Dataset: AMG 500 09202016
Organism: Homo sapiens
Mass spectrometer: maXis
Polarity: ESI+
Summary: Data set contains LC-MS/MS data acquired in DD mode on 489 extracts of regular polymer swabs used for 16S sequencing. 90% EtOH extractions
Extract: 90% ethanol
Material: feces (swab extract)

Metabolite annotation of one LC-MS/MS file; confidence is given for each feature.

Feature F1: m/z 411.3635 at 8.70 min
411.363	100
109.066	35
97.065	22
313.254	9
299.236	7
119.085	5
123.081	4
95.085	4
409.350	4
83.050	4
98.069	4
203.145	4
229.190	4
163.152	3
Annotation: The ion is C29H47O+. Likely class: Steroids and steroid derivatives. Confidence 1.00.
Annotated peaks: 83.050 C5H7O+; 95.085 C7H11+; 97.065 C6H9O+; 109.066 C7H9O+; 119.085 C9H11+; 123.081 C8H11O+; 203.145 C14H19O+; 299.236 C21H31O+; 313.254 C22H33O+ (C7H14 lost); 411.363 C29H47O+ (precursor)

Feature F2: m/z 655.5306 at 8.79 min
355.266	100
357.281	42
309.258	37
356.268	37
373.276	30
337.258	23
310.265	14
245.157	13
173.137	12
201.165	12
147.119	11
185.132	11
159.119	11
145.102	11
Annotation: C42H71O5+; most likely C42H70O5 as [M+H]+. No structure assigned. Likely class: Steroids and steroid derivatives. Confidence 0.93.
Ranked candidates for C42H70O5 [M+H]+: 12-keto lithocholic acid-oleic acid, CCCCCCCCC=CCCCCCCCC(=O)OC1CCC2(C)C(CCC3C2CC(=O)C2(C)C(C(C)CCC(=O)O)CCC32)C1 (in silico) 19%; other 81%
Annotated peaks: 145.102 C11H13+; 185.132 C14H17+; 201.165 C15H21+; 245.157 C16H21O2+; 309.258 C23H33+; 355.266 C24H35O2+; 357.281 C24H37O2+; 373.276 C24H37O3+

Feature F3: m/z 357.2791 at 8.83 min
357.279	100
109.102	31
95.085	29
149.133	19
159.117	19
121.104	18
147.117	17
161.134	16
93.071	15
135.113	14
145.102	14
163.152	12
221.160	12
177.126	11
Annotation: The ion is C24H37O2+. Possibly formed in the source. Confidence 0.98.
Annotated peaks: 93.071 C7H9+; 95.085 C7H11+; 109.102 C8H13+; 145.102 C11H13+; 147.117 C11H15+; 149.133 C11H17+; 159.117 C12H15+; 161.134 C12H17+; 357.279 C24H37O2+ (precursor)

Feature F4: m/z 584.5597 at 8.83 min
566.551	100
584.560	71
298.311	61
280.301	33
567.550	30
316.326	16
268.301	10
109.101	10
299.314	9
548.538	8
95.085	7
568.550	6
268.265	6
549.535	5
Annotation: C36H74NO4+; most likely C36H73NO4 as [M+H]+. No structure assigned. Likely class: Sphingolipids. Confidence 0.97.
Annotated peaks: 95.085 C7H11+; 109.101 C8H13+; 268.265 C17H34NO+; 268.301 C18H38N+; 280.301 C19H38N+; 298.311 C19H40NO+; 316.326 C19H42NO2+; 566.551 C36H72NO3+ (H2O lost); 584.560 C36H74NO4+ (precursor)

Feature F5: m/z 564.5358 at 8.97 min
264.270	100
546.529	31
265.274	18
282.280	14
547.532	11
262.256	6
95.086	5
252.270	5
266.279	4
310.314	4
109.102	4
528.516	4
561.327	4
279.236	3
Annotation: Fragments are those of a ceramide. Mass fits Cer 18:1;O2/18:1, C36H69NO3, as [M+H]+. Double-bond positions are not determined.
Annotated peaks: 95.086 C7H11+; 252.270 C17H34N+; 262.256 C18H32N+; 264.270 C18H34N+; 282.280 C18H36NO+; 310.314 C20H40NO+; 546.529 C36H68NO2+ (H2O lost)
